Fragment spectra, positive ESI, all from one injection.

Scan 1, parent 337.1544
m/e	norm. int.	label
231.092	12	C16H11N2+
233.072	43	C15H9N2O+
234.077	11
235.051	55
236.054	10
247.087	12	C16H11N2O+ loss of C4H10O2
249.067	88	C15H9N2O2+ loss of C5H12O
250.070	15
259.087	26	C17H11N2O+ loss of C3H10O2
262.074	15	C16H10N2O2+•
273.139	28	C19H17N2+ loss of CH2O2 + H2O
283.124	50	C20H15N2+ loss of 3 H2O
284.127	11
301.134	100	C20H17N2O+ loss of 2 H2O
302.138	25
319.145	93	C20H19N2O2+ loss of H2O
320.148	25
337.155	11	C20H21N2O3+ precursor
ID: Likely formula C20H20N2O3 ([M+H]+, ion C20H21N2O3+). Elutes at 1277 s.

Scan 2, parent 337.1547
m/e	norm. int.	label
231.092	11	C16H11N2+
233.072	42	C15H9N2O+
234.077	10
235.051	52
247.087	12	C16H11N2O+ loss of C4H10O2
249.067	85	C15H9N2O2+ loss of C5H12O
250.070	14
259.087	26	C17H11N2O+ loss of C3H10O2
262.075	13	C16H10N2O2+•
273.139	26	C19H17N2+ loss of CH2O2 + H2O
283.124	48	C20H15N2+ loss of 3 H2O
284.127	12
293.166	11	C19H21N2O+ loss of CO2
301.134	100	C20H17N2O+ loss of 2 H2O
302.138	25
319.145	92	C20H19N2O2+ loss of H2O
320.148	24
337.156	12	C20H21N2O3+ precursor
ID: Likely formula C20H20N2O3 ([M+H]+, ion C20H21N2O3+). Class: Diazanaphthalenes. Elutes at 1280 s.

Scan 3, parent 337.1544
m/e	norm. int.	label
231.092	12	C16H11N2+
233.072	42	C15H9N2O+
234.077	10
235.051	53
247.087	13	C16H11N2O+ loss of C4H10O2
249.067	88	C15H9N2O2+ loss of C5H12O
250.070	16
259.087	28	C17H11N2O+ loss of C3H10O2
262.075	15	C16H10N2O2+•
273.139	30	C19H17N2+ loss of CH2O2 + H2O
283.124	51	C20H15N2+ loss of 3 H2O
284.127	12
293.166	10	C19H21N2O+ loss of CO2
301.134	100	C20H17N2O+ loss of 2 H2O
302.138	24
319.145	96	C20H19N2O2+ loss of H2O
320.148	23
337.155	11	C20H21N2O3+ precursor
ID: Likely formula C20H20N2O3 ([M+H]+, ion C20H21N2O3+). Elutes at 1273 s.

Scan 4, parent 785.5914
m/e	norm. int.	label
189.164	2
195.139	3
203.180	2
215.180	3
221.154	2
229.196	2
243.211	3
247.170	2
261.186	1
275.201	2
321.258	4
339.269	14	C24H35O+
340.272	4
357.280	100	C24H37O2+
357.684	1
358.283	34
359.286	5
375.290	3
ID: The ion is C48H81O8+. Class: Steroids and steroid derivatives. Elutes at 1274 s.

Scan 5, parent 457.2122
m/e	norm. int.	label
105.070	7	C8H9+
207.056	11	C13H7N2O+
219.102	4	C13H15O3+
223.087	68	C14H11N2O+
224.095	100	C14H12N2O+•
225.101	31
226.105	4
235.087	4	C15H11N2O+
237.103	4	C15H13N2O+
238.111	9
421.192	21	C28H25N2O2+ loss of 2 H2O
422.195	7
423.207	4
424.180	5
439.203	60	C28H27N2O3+ loss of H2O
440.206	19
441.216	7
457.213	89	C28H29N2O4+ precursor
ID: Ion formula probably C28H29N2O4+. Elutes at 1229 s.

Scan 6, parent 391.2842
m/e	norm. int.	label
109.101	5	C8H13+
145.102	24	C11H13+
147.117	5	C11H15+
149.133	10	C11H17+
199.149	14	C15H19+
201.164	12	C15H21+
213.164	12	C16H21+
215.180	16	C16H23+
227.144	5
227.180	8	C17H23+
245.155	8	C16H21O2+
309.259	100	C23H33+ loss of CH6O4
310.262	27
319.243	11	C24H31+ loss of H8O4
337.254	20	C24H33O+ loss of 3 H2O
338.257	5
355.264	39	C24H35O2+ loss of 2 H2O
356.268	10
ID: [M+H]+ of 12-Ketolithocholic acid (C24H38O4); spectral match. OC1CCC2(C)C(CCC3C2CC(=O)C2(C)C(C(C)CCC(=O)O)CCC32)C1. Compound class: Lipids and lipid-like molecules > Steroids and steroid derivatives. Elutes at 1190 s.

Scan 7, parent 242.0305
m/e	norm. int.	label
69.070	20	C5H9+
70.065	6	C4H8N+
81.070	12	C6H9+
83.085	11
95.086	22	C7H11+
129.071	8	C10H9+
131.002	8
143.086	10
167.995	100	C7H6NS2+ loss of C3H6O2
168.997	8
169.989	8
181.102	15
194.010	7	C9H8NS2+ loss of CH4O2
206.010	10	C10H8NS2+ loss of 2 H2O
223.052	47
224.020	30	C10H10NOS2+ loss of H2O
224.053	6
242.030	10	C10H12NO2S2+ precursor
ID: Likely formula C10H11NO2S2 ([M+H]+, ion C10H12NO2S2+). Class: Benzothiazoles. Elutes at 1284 s.
Possible structures for C10H11NO2S2 [M+H]+ (probability): 3-(1,3-benzothiazol-2-ylsulfanyl)propane-1,2-diol, OCC(O)CSc1nc2ccccc2s1 (0.32); something else (0.68)

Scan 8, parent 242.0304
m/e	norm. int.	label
67.054	20	C5H7+
69.070	12	C5H9+
81.070	34	C6H9+
83.086	27
85.076	5
95.086	100	C7H11+
96.090	7
97.101	10
109.102	48
110.105	5
123.117	11
141.070	6
143.086	7
165.165	8
167.994	20	C7H6NS2+ loss of C3H6O2
183.118	9
207.117	5
223.051	6
ID: Likely formula C10H11NO2S2 ([M+H]+, ion C10H12NO2S2+). Class: Benzothiazoles. Elutes at 1290 s.
Possible structures for C10H11NO2S2 [M+H]+ (probability): 3-(1,3-benzothiazol-2-ylsulfanyl)propane-1,2-diol, OCC(O)CSc1nc2ccccc2s1 (0.32); something else (0.68)

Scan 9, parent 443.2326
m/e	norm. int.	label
209.108	2
223.124	13	C15H15N2+
224.127	2
232.100	8	C16H12N2+•
233.106	3
251.119	7	C16H15N2O+
293.248	2
341.166	3	C23H21N2O+
347.176	3
369.161	2
397.229	5	C27H29N2O+ loss of CH2O2
400.215	2
401.223	4	C26H29N2O2+ loss of C2H2O
407.213	3
425.223	71	C28H29N2O2+ loss of H2O
426.227	23
427.230	4
443.234	100	C28H31N2O3+ precursor
ID: The ion is C28H31N2O3+. Elutes at 1245 s.

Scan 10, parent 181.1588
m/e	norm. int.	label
56.965	30
69.070	89	C5H9+
71.049	21	C4H7O+
77.008	30
79.055	51	C6H7+
81.070	88	C6H9+
82.014	61
83.086	100	C6H11+ loss of C6H10O
91.055	26	C7H7+ loss of C5H14O
93.070	68	C7H9+ loss of C5H12O
95.086	67	C7H11+ loss of C5H10O
97.065	36	C6H9O+ loss of C6H12
97.102	54	C7H13+ loss of C5H8O
97.968	50
107.086	56	C8H11+ loss of C4H10O
121.065	31
121.102	50	C9H13+ loss of C3H8O
165.077	41
ID: The ion is C12H21O+. Elutes at 1199 s.

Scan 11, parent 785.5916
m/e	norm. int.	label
189.164	1
195.139	3
203.180	1
215.180	3
221.154	2
229.196	2
243.211	3
247.170	1
261.186	1
275.202	1
321.259	3
339.269	12	C24H35O+
340.272	3
357.279	100	C24H37O2+
358.283	31
359.286	4
375.290	2
ID: The ion is C48H81O8+. Class: Steroids and steroid derivatives. Elutes at 1277 s.

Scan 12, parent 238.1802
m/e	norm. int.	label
70.029	15	C3H4NO+
98.024	1	C4H4NO2+
112.040	12	C5H6NO2+
179.060	1
220.171	1
221.071	1
223.051	4
238.181	100	C14H24NO2+ precursor
ID: Likely formula C14H23NO2 ([M+H]+, ion C14H24NO2+). Elutes at 1196 s.
Possible structures for C14H23NO2 [M+H]+ (probability): 1-(1,3-oxazol-2-yl)undecan-1-one, CCCCCCCCCCC(=O)c1ncco1 (0.24); something else (0.76)

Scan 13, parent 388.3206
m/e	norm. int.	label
84.081	100	C5H10N+
85.084	12
137.060	2
221.154	40	C14H21O2+
222.158	6
305.248	5	C20H33O2+ loss of C5H9N
306.252	1
ID: The ion is C25H42NO2+. Elutes at 1237 s.

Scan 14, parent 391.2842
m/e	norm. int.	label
145.102	24	C11H13+
147.117	6	C11H15+
149.133	10	C11H17+
199.149	14	C15H19+
201.165	12	C15H21+
213.164	13	C16H21+
215.180	15	C16H23+
227.144	6
227.181	9	C17H23+
245.154	9	C16H21O2+
259.170	5	C17H23O2+
309.258	100	C23H33+ loss of CH6O4
310.262	26
319.243	10	C24H31+ loss of H8O4
337.253	21	C24H33O+ loss of 3 H2O
338.256	6
355.264	40	C24H35O2+ loss of 2 H2O
356.268	12
ID: C24H38O4, seen as [M+H]+. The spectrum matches 12-Ketolithocholic acid, CC(CCC(=O)O)C1CCC2C3CCC4CC(O)CCC4(C)C3CC(=O)C12C (MSI level 2). Class: Lipids and lipid-like molecules > Steroids and steroid derivatives. Elutes at 1188 s.

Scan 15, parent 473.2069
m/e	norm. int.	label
105.070	13	C8H9+
219.102	6	C13H15O3+
221.072	29	C14H9N2O+
222.076	6
224.095	6
235.087	58	C15H11N2O+
236.095	100	C15H12N2O+•
237.100	22
239.082	96	C14H11N2O2+
240.089	69	C14H12N2O2+•
241.096	30
251.081	7	C15H11N2O2+
254.105	10	C15H14N2O2+•
437.187	33	C28H25N2O3+ loss of 2 H2O
438.191	10
455.198	29	C28H27N2O4+ loss of H2O
456.203	11
473.208	29	C28H29N2O5+ precursor
ID: Likely formula C28H28N2O5 ([M+H]+, ion C28H29N2O5+). Elutes at 1187 s.

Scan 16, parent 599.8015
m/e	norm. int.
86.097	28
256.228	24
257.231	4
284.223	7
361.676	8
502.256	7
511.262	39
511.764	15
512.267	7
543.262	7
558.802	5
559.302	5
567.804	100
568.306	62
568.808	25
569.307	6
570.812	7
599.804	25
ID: No confident match or formula. Elutes at 1212 s.

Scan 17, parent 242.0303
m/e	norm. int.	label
67.055	9	C5H7+
69.070	19	C5H9+
81.070	9	C6H9+
83.086	8
95.085	12	C7H11+
109.101	8
131.002	9
167.994	100	C7H6NS2+ loss of C3H6O2
168.997	14
169.989	10
181.102	9
183.117	9
194.009	7	C9H8NS2+ loss of CH4O2
206.009	15	C10H8NS2+ loss of 2 H2O
207.118	7
223.051	35
224.021	21	C10H10NOS2+ loss of H2O
242.031	12	C10H12NO2S2+ precursor
ID: Likely formula C10H11NO2S2 ([M+H]+, ion C10H12NO2S2+). Class: Benzothiazoles. Elutes at 1285 s.
Possible structures for C10H11NO2S2 [M+H]+ (probability): 3-(1,3-benzothiazol-2-ylsulfanyl)propane-1,2-diol, OCC(O)CSc1nc2ccccc2s1 (0.32); something else (0.68)

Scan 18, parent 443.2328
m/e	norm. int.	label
209.107	2
223.124	12	C15H15N2+
224.127	2
232.100	7
233.107	3
251.119	6	C16H15N2O+
293.248	3
341.166	3
342.172	2
347.176	3
369.161	2
397.228	5	C27H29N2O+ loss of CH2O2
401.223	3	C26H29N2O2+ loss of C2H2O
407.213	2
425.223	71	C28H29N2O2+ loss of H2O
426.227	23
427.230	4
443.234	100	C28H31N2O3+ precursor
ID: The ion is C28H31N2O3+. Elutes at 1243 s.

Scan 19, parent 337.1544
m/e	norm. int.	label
231.092	13	C16H11N2+
233.072	40	C15H9N2O+
234.077	12
235.051	54
236.055	10
247.087	12	C16H11N2O+ loss of C4H10O2
249.066	91	C15H9N2O2+ loss of C5H12O
250.070	15
259.087	27	C17H11N2O+ loss of C3H10O2
262.074	14	C16H10N2O2+•
273.139	27	C19H17N2+ loss of CH2O2 + H2O
283.124	50	C20H15N2+ loss of 3 H2O
284.128	12
301.134	100	C20H17N2O+ loss of 2 H2O
302.138	26
319.145	91	C20H19N2O2+ loss of H2O
320.148	23
337.155	11	C20H21N2O3+ precursor
ID: Likely formula C20H20N2O3 ([M+H]+, ion C20H21N2O3+). Class: Diazanaphthalenes. Elutes at 1274 s.

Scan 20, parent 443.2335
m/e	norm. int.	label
197.072	4	C12H9N2O+
223.123	12	C15H15N2+
232.100	7	C16H12N2+•
233.106	3
245.108	2
251.118	7	C16H15N2O+
293.248	3
339.150	4	C23H19N2O+
341.166	3	C23H21N2O+
347.176	3	C22H23N2O2+ loss of C6H8O
369.160	3	C24H21N2O2+ loss of C4H10O
397.229	5	C27H29N2O+ loss of CH2O2
401.223	3	C26H29N2O2+ loss of C2H2O
425.223	69	C28H29N2O2+ loss of H2O
426.227	22
427.230	4
441.219	4
443.234	100	C28H31N2O3+ precursor
ID: The ion is C28H31N2O3+. Elutes at 1242 s.

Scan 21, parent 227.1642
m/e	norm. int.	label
67.054	12	C5H7+
69.070	95	C5H9+
79.054	15	C6H7+
81.070	20	C6H9+
83.086	100	C6H11+
84.089	8
84.960	7
93.070	18	C7H9+
95.086	12	C7H11+
97.065	16	C6H9O+
97.102	15	C7H13+
107.086	22	C8H11+
111.080	17	C7H11O+
121.102	14	C9H13+
125.133	7	C9H17+
149.132	8	C11H17+ loss of C2H6O3
179.061	27
207.056	40
ID: The ion is C13H23O3+. Elutes at 1267 s.

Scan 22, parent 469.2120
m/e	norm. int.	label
105.070	14	C8H9+
113.060	16	C6H9O2+
131.086	19	C10H11+
133.102	24	C10H13+
197.133	19	C15H17+
215.144	22	C15H19O+
225.067	19	C13H9N2O2+
237.067	85	C14H9N2O2+
238.070	15
275.082	17	C17H11N2O2+
349.135	14	C24H17N2O+
405.197	11	C28H25N2O+ loss of CH2O2 + H2O
415.182	10	C29H23N2O+ loss of 3 H2O
433.193	61	C29H25N2O2+ loss of 2 H2O
434.196	21
451.203	100	C29H27N2O3+ loss of H2O
452.206	33
469.214	64	C29H29N2O4+ precursor
ID: The ion is C29H29N2O4+. Elutes at 1289 s.

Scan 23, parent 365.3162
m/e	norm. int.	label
197.071	4
209.155	6	C13H21O2+
221.071	4
223.087	28
223.170	22	C14H23O2+
224.174	4
236.095	6
291.279	4	C19H35N2+ loss of C3H6O2
307.264	23	C20H35O2+ loss of C2H6N2
308.268	8
316.265	11	C21H34NO+ loss of CH7NO
333.291	100	C21H37N2O+ loss of CH4O
334.294	24
336.089	4
348.291	13	C22H38NO2+ loss of NH3
349.294	6
351.114	10
365.317	97	C22H41N2O2+ precursor
ID: Likely formula C22H40N2O2 ([M+H]+, ion C22H41N2O2+). Elutes at 1224 s.

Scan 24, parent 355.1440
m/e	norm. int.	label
131.050	8	C9H7O+
209.071	8	C13H9N2O+
221.072	7	C14H9N2O+
223.087	100	C14H11N2O+
224.093	33
225.101	7
236.095	28	C15H12N2O+•
237.100	6
239.082	7	C14H11N2O2+
309.139	20	C22H17N2+ loss of CH2O2
310.143	5
320.131	7
321.103	7	C22H13N2O+ loss of CH6O
322.111	88	C22H14N2O+•
323.114	22
337.134	62	C23H17N2O+ loss of H2O
338.138	18
355.145	31	C23H19N2O2+ precursor
ID: The ion is C23H19N2O2+. Elutes at 1259 s.

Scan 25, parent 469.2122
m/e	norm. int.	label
105.070	14	C8H9+
113.060	17	C6H9O2+
131.086	18	C10H11+
133.102	21	C10H13+
197.133	18	C15H17+
215.144	21	C15H19O+
225.067	33	C13H9N2O2+
237.067	78	C14H9N2O2+
238.070	13
275.082	21	C17H11N2O2+
349.134	15	C24H17N2O+
405.198	12	C28H25N2O+ loss of CH2O2 + H2O
415.182	13	C29H23N2O+ loss of 3 H2O
433.192	68	C29H25N2O2+ loss of 2 H2O
434.196	22
451.203	100	C29H27N2O3+ loss of H2O
452.206	31
469.214	60	C29H29N2O4+ precursor
ID: The ion is C29H29N2O4+. Elutes at 1291 s.

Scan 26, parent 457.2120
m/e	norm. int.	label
105.070	13	C8H9+
187.112	5	C13H15O+
219.102	14	C13H15O3+
223.087	91	C14H11N2O+
224.095	75	C14H12N2O+•
225.101	18
235.087	6	C15H11N2O+
237.103	7	C15H13N2O+
238.111	23	C15H14N2O+•
265.098	8	C16H13N2O2+
411.208	6	C27H27N2O2+ loss of CH2O2
421.192	44	C28H25N2O2+ loss of 2 H2O
422.196	14
424.179	14	C27H24N2O3+•
439.203	100	C28H27N2O3+ loss of H2O
440.206	32
441.210	6
457.213	89	C28H29N2O4+ precursor
ID: Ion formula probably C28H29N2O4+. Elutes at 1191 s.

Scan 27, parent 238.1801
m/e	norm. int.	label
70.029	16	C3H4NO+
71.033	1
95.085	1
96.044	1	C5H6NO+
98.023	1	C4H4NO2+
112.040	11	C5H6NO2+
113.043	1
223.050	4
238.181	100	C14H24NO2+ precursor
ID: Likely formula C14H23NO2 ([M+H]+, ion C14H24NO2+). Elutes at 1197 s.
Possible structures for C14H23NO2 [M+H]+ (probability): 1-(1,3-oxazol-2-yl)undecan-1-one, CCCCCCCCCCC(=O)c1ncco1 (0.24); something else (0.76)

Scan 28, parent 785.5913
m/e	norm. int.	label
189.164	1
195.139	2
203.180	1
215.180	3
221.154	2
229.196	2
243.212	3
247.170	2
261.186	1
275.202	1
321.258	3
339.269	12	C24H35O+
340.272	4
357.280	100	C24H37O2+
358.283	31
359.286	5
375.290	2
397.212	1
ID: The ion is C48H81O8+. Class: Steroids and steroid derivatives. Elutes at 1271 s.
Possible structures for C24H40O4 [2M+H]+ (probability): Deoxycholic acid, CC(CCC(=O)O)C1CCC2C3CCC4CC(O)CCC4(C)C3CC(O)C12C (0.30); ChenoDeoxyCholic acid, CC(CCC(=O)O)C1CCC2C3C(O)CC4CC(O)CCC4(C)C3CCC12C (0.13); Hyodeoxycholic acid, CC(CCC(=O)O)C1CCC2C3CC(O)C4CC(O)CCC4(C)C3CCC12C (0.05); CC(CCC(=O)O)C1CCC2C3CCC4CC(O)CCC4(C)C3C(O)CC12C (0.04); 1beta,3alpha-Dihydroxy-5beta-cholan-24-oic Acid, CC(CCC(=O)O)C1CCC2C3CCC4CC(O)CC(O)C4(C)C3CCC12C (0.03); something else (0.45)

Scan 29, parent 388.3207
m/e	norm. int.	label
84.081	100	C5H10N+
85.084	10
137.060	1
221.154	33	C14H21O2+
222.158	5
305.248	4
ID: The ion is C25H42NO2+. Elutes at 1235 s.

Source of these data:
Species: Pseudomonas aurantiaca
Mass spectrometer: maXis
Preparation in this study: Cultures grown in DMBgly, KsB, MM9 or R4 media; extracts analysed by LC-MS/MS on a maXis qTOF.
Sample metadata: strain: PB-St2; medium: KsB
Title: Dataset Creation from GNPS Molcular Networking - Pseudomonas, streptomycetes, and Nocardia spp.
